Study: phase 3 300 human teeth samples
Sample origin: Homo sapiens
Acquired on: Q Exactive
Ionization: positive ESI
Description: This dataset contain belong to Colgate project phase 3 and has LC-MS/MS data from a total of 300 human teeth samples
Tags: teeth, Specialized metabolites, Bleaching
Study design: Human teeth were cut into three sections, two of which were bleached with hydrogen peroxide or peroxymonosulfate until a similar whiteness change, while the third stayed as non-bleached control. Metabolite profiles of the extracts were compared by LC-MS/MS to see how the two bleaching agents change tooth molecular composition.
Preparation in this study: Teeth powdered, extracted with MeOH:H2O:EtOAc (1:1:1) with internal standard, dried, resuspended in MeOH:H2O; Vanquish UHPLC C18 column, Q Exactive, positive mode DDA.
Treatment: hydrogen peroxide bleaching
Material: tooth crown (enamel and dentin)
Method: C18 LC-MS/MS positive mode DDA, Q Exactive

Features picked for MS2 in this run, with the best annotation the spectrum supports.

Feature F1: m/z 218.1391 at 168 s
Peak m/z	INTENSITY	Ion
109.1014	24	C8H13+ (loss of C2H7NO4)
113.0599	100	C6H9O2+ (loss of C4H11NO2)
123.0806	17
131.0495	47
137.0967	48	C9H13O+ (loss of CH7NO3)
155.1069	93	C9H15O2+ (loss of CH5NO2)
165.0913	39	C10H13O2+ (loss of 2 H2O + NH3)
172.0762	23
183.1023	78	C10H15O3+ (loss of H2O + NH3)
201.1135	91	C10H17O4+ (loss of NH3)
Call: Ion formula C10H20NO4+; adduct and structure open.

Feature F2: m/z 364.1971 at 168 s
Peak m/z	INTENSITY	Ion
85.0286	55	C4H5O2+
97.0650	100	C6H9O+
99.0443	40	C5H7O2+
101.0600	81	C5H9O2+
103.0393	30	C4H7O3+
111.0444	45	C6H7O2+
115.0757	61	C6H11O2+
123.0808	39
145.0499	62	C6H9O4+
169.0865	38	C9H13O3+ (loss of C7H17NO5)
Call: Ion formula C16H30NO8+; adduct and structure open. This ion alone may not settle the call.

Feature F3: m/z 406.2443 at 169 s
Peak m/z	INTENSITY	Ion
70.0655	6
86.0966	6
97.0651	6	C6H9O+
101.0599	12	C5H9O2+
109.0651	29	C7H9O+
120.0812	10
123.0808	9
127.0758	7	C7H11O2+
169.0862	100	C9H13O3+
200.1406	5
Call: Ion C19H36NO8+, likely [M+NH4]+ of C19H32O8; structure open.

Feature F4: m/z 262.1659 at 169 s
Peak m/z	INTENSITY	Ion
57.0340	23	C3H5O+
97.0650	22	C6H9O+ (loss of C6H15NO4)
99.0806	100	C6H11O+ (loss of C6H13NO4)
101.0599	49	C5H9O2+ (loss of C7H15NO3)
109.0651	37	C7H9O+ (loss of C5H15NO4)
113.0600	41	C6H9O2+ (loss of C6H15NO3)
115.0393	25	C5H7O3+ (loss of C7H17NO2)
120.0810	29
127.0757	72	C7H11O2+ (loss of C5H13NO3)
169.0863	82	C9H13O3+ (loss of C3H11NO2)
Call: Ion formula C12H24NO5+; adduct and structure open.

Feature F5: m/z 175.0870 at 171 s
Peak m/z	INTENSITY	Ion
91.0543	4	C7H7+ (loss of C3H4N2O)
97.0399	51	C4H5N2O+ (loss of C6H6)
97.0649	3	C6H9O+ (loss of C4H2N2)
105.0337	2
130.0655	2
147.0922	2	C9H11N2+ (loss of CO)
148.0762	2	C9H10NO+ (loss of HCN)
157.0759	2
158.0603	3	C10H8NO+ (loss of NH3)
175.0871	100	C10H11N2O+ precursor
Call: Ion C10H11N2O+, likely [M+H]+ of C10H10N2O; structure open.

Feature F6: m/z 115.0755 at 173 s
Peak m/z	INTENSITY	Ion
55.0548	22	C4H7+ (loss of C2H4O2)
57.0340	43	C3H5O+ (loss of C3H6O)
59.0497	9	C3H7O+ (loss of C3H4O)
69.0703	23	C5H9+ (loss of CH2O2)
70.0655	19
71.0295	11
75.0444	14	C3H7O2+ (loss of C3H4)
79.0546	11	C6H7+ (loss of 2 H2O)
97.0650	100	C6H9O+ (loss of H2O)
115.0755	32	C6H11O2+ precursor
Call: Level 4: C6H11O2+.

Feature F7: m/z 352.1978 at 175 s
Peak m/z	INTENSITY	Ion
70.0656	27
95.0858	35	C7H11+
97.0650	100	C6H9O+
99.0443	32	C5H7O2+
101.0599	49	C5H9O2+
109.0651	35	C7H9O+
113.0600	37	C6H9O2+
115.0759	27	C6H11O2+
123.0808	38
131.0707	48	C6H11O3+
Call: Ion formula C15H30NO8+; adduct and structure open.

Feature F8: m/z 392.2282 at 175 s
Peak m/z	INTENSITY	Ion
95.0493	65	C6H7O+
97.0650	77	C6H9O+
99.0442	30	C5H7O2+
101.0600	43	C5H9O2+
109.0651	43	C7H9O+
113.0601	33	C6H9O2+
115.0755	30	C6H11O2+
123.0808	47
149.0237	100	C8H5O3+
169.0861	35	C9H13O3+
Call: Ion formula C18H34NO8+; adduct and structure open.

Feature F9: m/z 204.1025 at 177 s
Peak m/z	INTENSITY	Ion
109.0651	24	C7H9O+ (loss of C5H5NO)
123.0807	6
127.0758	6	C7H11O2+ (loss of C5H3N)
134.0968	9	C9H12N+ (loss of C3H2O2)
141.0913	5
158.0969	7	C11H12N+ (loss of CH2O2)
169.0863	21
186.0919	100	C12H12NO+ (loss of H2O)
187.0954	9
204.1021	10	C12H14NO2+ precursor
Call: Ion C12H14NO2+, likely [M+H]+ of C12H13NO2; structure open.
Ranked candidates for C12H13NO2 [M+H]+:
3-[(phenylamino)methylidene]pentane-2,4-dione, CC(=O)C(=CNc1ccccc1)C(C)=O, p=25%
something else, p=75%

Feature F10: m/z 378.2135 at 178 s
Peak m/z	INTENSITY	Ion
70.0656	32
97.0650	100	C6H9O+
99.0441	53	C5H7O2+
101.0601	28	C5H9O2+
109.0650	22	C7H9O+
111.0440	22	C6H7O2+
115.0756	36	C6H11O2+
123.0808	48
125.0602	29	C7H9O2+
129.1026	21
Call: Ion formula C17H32NO8+; adduct and structure open.

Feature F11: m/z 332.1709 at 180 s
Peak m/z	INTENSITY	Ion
97.0650	92	C6H9O+
99.0442	47	C5H7O2+
101.0600	47	C5H9O2+
109.0651	70	C7H9O+
111.0807	52	C7H11O+
113.0600	70	C6H9O2+
115.0757	100	C6H11O2+
123.0808	28
139.0757	26	C8H11O2+ (loss of C7H15NO5)
169.0862	42	C9H13O3+ (loss of C6H13NO4)
Call: Best ion formula, uncertain: C15H26NO7+.

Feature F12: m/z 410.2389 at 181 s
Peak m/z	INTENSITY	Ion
70.0655	92
97.0650	100	C6H9O+
99.0444	32	C5H7O2+
101.0600	54	C5H9O2+
109.0650	32	C7H9O+
115.0756	44	C6H11O2+
120.0811	26
123.0806	34
125.0602	32	C7H9O2+
217.1342	25
Call: Ion formula C18H36NO9+; adduct and structure open.

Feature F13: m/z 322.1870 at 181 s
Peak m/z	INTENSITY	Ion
59.0496	21	C3H7O+
70.0655	14
71.0496	16	C4H7O+
95.0857	44	C7H11+
97.0650	100	C6H9O+
99.0443	27	C5H7O2+
101.0599	44	C5H9O2+
113.0599	32	C6H9O2+
123.0807	55
131.0708	62	C6H11O3+ (loss of C8H17NO4)
Call: Ion C14H28NO7+, likely [M+NH4]+ of C14H24O7; structure open.

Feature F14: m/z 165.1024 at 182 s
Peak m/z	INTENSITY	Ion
55.0547	4	C4H7+ (loss of C5H6N2O)
72.0812	50	C4H10N+ (loss of C5H3NO)
94.0289	6	C5H4NO+ (loss of C4H9N)
98.0602	87	C5H8NO+ (loss of C4H5N)
105.0447	4	C6H5N2+ (loss of C3H8O)
123.0806	6
147.0806	4
147.0919	5	C9H11N2+ (loss of H2O)
148.0758	5	C9H10NO+ (loss of NH3)
165.1025	100	C9H13N2O+ precursor
Call: Ion C9H13N2O+, likely [M+H]+ of C9H12N2O; structure open.
Ranked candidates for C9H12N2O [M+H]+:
pyrrolidin-1-yl(1H-pyrrol-2-yl)methanone, O=C(c1ccc[nH]1)N1CCCC1, p=13%
3-(dimethylamino)-1-(1H-pyrrol-2-yl)prop-2-en-1-one, CN(C)C=CC(=O)c1ccc[nH]1, p=5%
something else, p=82%

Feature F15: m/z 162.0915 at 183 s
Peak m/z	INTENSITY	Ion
58.0293	7	C2H4NO+ (loss of C8H8)
103.0544	6	C8H7+ (loss of C2H5NO)
105.0339	7	C7H5O+ (loss of C3H7N)
105.0703	5	C8H9+ (loss of C2H3NO)
131.0496	100	C9H7O+ (loss of CH5N)
132.0528	3
162.0916	76	C10H12NO+ precursor
Call: Ion formula C10H12NO+; adduct and structure open.

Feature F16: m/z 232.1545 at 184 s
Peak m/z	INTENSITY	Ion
94.0290	13
95.0857	17	C7H11+ (loss of C4H11NO4)
97.0650	100	C6H9O+ (loss of C5H13NO3)
99.0443	44	C5H7O2+ (loss of C6H15NO2)
101.0600	13	C5H9O2+ (loss of C6H13NO2)
109.1019	8	C8H13+ (loss of C3H9NO4)
123.0807	32
137.0970	10	C9H13O+ (loss of C2H9NO3)
179.1066	9	C11H15O2+ (loss of 2 H2O + NH3)
186.0918	16
Call: Ion formula C11H22NO4+; adduct and structure open.

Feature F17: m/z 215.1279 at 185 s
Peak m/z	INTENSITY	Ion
95.0856	21	C7H11+ (loss of C4H8O4)
97.0650	100	C6H9O+ (loss of C5H10O3)
99.0443	45	C5H7O2+ (loss of C6H12O2)
101.0599	10	C5H9O2+ (loss of C6H10O2)
109.1015	11	C8H13+ (loss of C3H6O4)
111.0805	11	C7H11O+ (loss of C4H8O3)
121.1015	12	C9H13+ (loss of C2H6O4)
123.0808	50
139.0761	18	C8H11O2+ (loss of C3H8O2)
181.1226	10
Call: Ion formula C11H19O4+; adduct and structure open.

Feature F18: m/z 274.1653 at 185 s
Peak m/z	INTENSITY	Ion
86.0966	55
97.0651	35	C6H9O+ (loss of C7H15NO4)
101.0600	60	C5H9O2+ (loss of C8H15NO3)
111.0443	59	C6H7O2+ (loss of C7H17NO3)
111.0807	67	C7H11O+ (loss of C6H13NO4)
113.0599	89	C6H9O2+ (loss of C7H15NO3)
193.1230	100	C12H17O2+ (loss of CH7NO3)
211.1336	46	C12H19O3+ (loss of CH5NO2)
221.1178	66	C13H17O3+ (loss of 2 H2O + NH3)
239.1281	72	C13H19O4+ (loss of H2O + NH3)
Call: Ion formula C13H24NO5+; adduct and structure open.

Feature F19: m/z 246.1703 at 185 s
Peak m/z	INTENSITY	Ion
107.0857	25	C8H11+ (loss of C4H13NO4)
109.0651	100	C7H9O+ (loss of C5H15NO3)
123.0809	28
123.1171	25	C9H15+ (loss of C3H9NO4)
135.0808	39	C9H11O+ (loss of C3H13NO3)
165.1278	18	C11H17O+ (loss of CH7NO3)
169.0863	91	C9H13O3+ (loss of C3H11NO)
175.1122	28	C12H15O+ (loss of H9NO3)
183.1384	20	C11H19O2+ (loss of CH5NO2)
193.1229	87	C12H17O2+ (loss of 2 H2O + NH3)
Call: Ion formula C12H24NO4+; adduct and structure open.

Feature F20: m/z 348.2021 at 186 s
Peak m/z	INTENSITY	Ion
70.0655	21
97.0650	51	C6H9O+
99.0443	45	C5H7O2+
101.0599	29	C5H9O2+
109.0651	52	C7H9O+
111.0808	18	C7H11O+
113.0599	27	C6H9O2+
115.0758	16	C6H11O2+
123.0807	36
169.0862	100	C9H13O3+ (loss of C7H17NO4)
Call: Ion formula C16H30NO7+; adduct and structure open.

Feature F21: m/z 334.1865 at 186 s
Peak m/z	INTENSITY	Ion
85.0288	27	C4H5O2+
95.0857	22	C7H11+
97.0650	100	C6H9O+
99.0444	54	C5H7O2+
101.0599	59	C5H9O2+
109.0652	35	C7H9O+
115.0758	71	C6H11O2+
123.0808	63
125.0603	25	C7H9O2+
169.0864	18	C9H13O3+ (loss of C6H15NO4)
Call: Ion formula C15H28NO7+; adduct and structure open.

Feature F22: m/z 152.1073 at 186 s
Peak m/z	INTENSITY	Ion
93.0700	5	C7H9+ (loss of C2H5NO)
96.0446	15	C5H6NO+ (loss of C4H8)
107.0860	7	C8H11+ (loss of CH3NO)
110.0090	6
110.0602	8	C6H8NO+ (loss of C3H6)
111.0809	6	C7H11O+ (loss of C2H3N)
124.0760	9	C7H10NO+ (loss of C2H4)
128.0192	10
129.0207	6
152.1074	100	C9H14NO+ precursor
Call: Ion formula C9H14NO+; adduct and structure open.

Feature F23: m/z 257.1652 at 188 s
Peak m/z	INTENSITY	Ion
68.0499	8	C4H6N+ (loss of C12H15NO)
70.0655	31	C4H8N+ (loss of C12H13NO)
91.0544	8	C7H7+ (loss of C9H14N2O)
97.0650	6	C6H9O+ (loss of C10H12N2)
119.0494	12	C8H7O+ (loss of C8H14N2)
132.0810	6	C9H10N+ (loss of C7H11NO)
160.1124	100	C11H14N+ (loss of C5H7NO)
161.1159	6
188.1075	10	C12H14NO+ (loss of C4H7N)
257.1637	8	C16H21N2O+ precursor
Call: Ion formula C16H21N2O+; adduct and structure open.

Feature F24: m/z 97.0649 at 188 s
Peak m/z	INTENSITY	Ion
55.0184	3	C3H3O+ (loss of C3H6)
55.0548	4	C4H7+ (loss of C2H2O)
67.0548	3	C5H7+ (loss of CH2O)
68.9863	1
69.0452	2
69.0703	13	C5H9+ (loss of CO)
79.0546	18	C6H7+ (loss of H2O)
80.0135	2
95.0493	2
97.0650	100	C6H9O+ precursor
Call: Ion formula C6H9O+; adduct and structure open.

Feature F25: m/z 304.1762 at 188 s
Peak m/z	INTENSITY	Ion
97.0650	30	C6H9O+
99.0442	22	C5H7O2+
109.0651	54	C7H9O+ (loss of C7H17NO5)
111.0444	20	C6H7O2+ (loss of C8H19NO4)
121.1017	20	C9H13+ (loss of C5H13NO6)
123.0807	39
125.0963	24	C8H13O+ (loss of C6H13NO5)
127.0756	28	C7H11O2+ (loss of C7H15NO4)
167.1067	20	C10H15O2+ (loss of C4H11NO4)
169.0862	100	C9H13O3+ (loss of C5H13NO3)
Call: Ion C14H26NO6+, likely [M+NH4]+ of C14H22O6; structure open.

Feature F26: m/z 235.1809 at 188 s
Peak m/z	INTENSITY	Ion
58.0657	22	C3H8N+ (loss of C11H15NO)
70.0655	4	C4H8N+ (loss of C10H15NO)
88.1122	25	C5H14N+ (loss of C9H9NO)
97.0649	6	C6H9O+ (loss of C8H14N2)
99.0807	7	C6H11O+ (loss of C8H12N2)
101.0600	6
120.0811	100	C8H10N+ (loss of C6H13NO)
121.0846	3
140.1438	28	C9H18N+ (loss of C5H5NO)
235.1816	10	C14H23N2O+ precursor
Call: Ion C14H23N2O+, likely [M+H]+ of C14H22N2O; structure open.

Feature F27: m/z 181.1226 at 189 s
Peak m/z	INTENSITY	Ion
58.0655	4
93.0699	3
121.1016	11	C9H13+ (loss of C2H4O2)
122.0969	3
123.0807	100
136.1124	3
139.0767	3
139.0867	12
164.1073	6
Call: Ion C11H17O2+, likely [M+H]+ of C11H16O2; structure open.
Ranked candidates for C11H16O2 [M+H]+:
3,4,4-trimethyl-5-(2-oxopropyl)cyclopent-2-en-1-one, CC(=O)CC1C(=O)C=C(C)C1(C)C, p=7%
3-methyl-2-(3-oxobutyl)cyclohex-2-en-1-one, CC(=O)CCC1=C(C)CCCC1=O, p=6%
something else, p=87%

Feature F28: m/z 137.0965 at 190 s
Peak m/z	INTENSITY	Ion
55.0184	11	C3H3O+ (loss of C6H10)
67.0546	17	C5H7+ (loss of C4H6O)
81.0701	11	C6H9+ (loss of C3H4O)
94.0651	8
95.0857	50	C7H11+ (loss of C2H2O)
108.0809	29
109.0650	6	C7H9O+ (loss of C2H4)
109.1014	26	C8H13+ (loss of CO)
122.0728	8	C8H10O+•
137.0966	100	C9H13O+ precursor
Call: Ion formula C9H13O+; adduct and structure open.
Ranked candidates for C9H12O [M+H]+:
4-Ethyl-2-methylphenol, CCc1ccc(O)c(C)c1, p=5%
2-Ethyl-6-methylphenol, CCc1cccc(C)c1O, p=4%
Cc1ccc(C(C)O)cc1, p=4%
2-Ethyl-4-methylphenol, CCc1cc(C)ccc1O, p=3%
something else, p=84%

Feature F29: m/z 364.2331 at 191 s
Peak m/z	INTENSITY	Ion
59.0498	22	C3H7O+
95.0859	21	C7H11+
97.0650	89	C6H9O+
99.0442	100	C5H7O2+
101.0600	38	C5H9O2+
109.0651	23	C7H9O+
113.0599	68	C6H9O2+
115.0757	23	C6H11O2+
123.0807	44
169.0861	15	C9H13O3+ (loss of C8H21NO4)
Call: Ion C17H34NO7+, likely [M+NH4]+ of C17H30O7; structure open.

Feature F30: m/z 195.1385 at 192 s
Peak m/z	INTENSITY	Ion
69.0703	72	C5H9+ (loss of C7H10O2)
107.0857	34	C8H11+ (loss of C4H8O2)
111.0806	69	C7H11O+ (loss of C5H8O)
121.1013	35	C9H13+ (loss of C3H6O2)
125.1327	53	C9H17+ (loss of C3H2O2)
135.1173	61	C10H15+ (loss of C2H4O2)
137.0966	100	C9H13O+ (loss of C3H6O)
149.1326	65	C11H17+ (loss of CH2O2)
153.1277	75	C10H17O+ (loss of C2H2O)
177.1272	37	C12H17O+ (loss of H2O)
Call: Precursor ion composition C12H19O2+; no structure assigned.
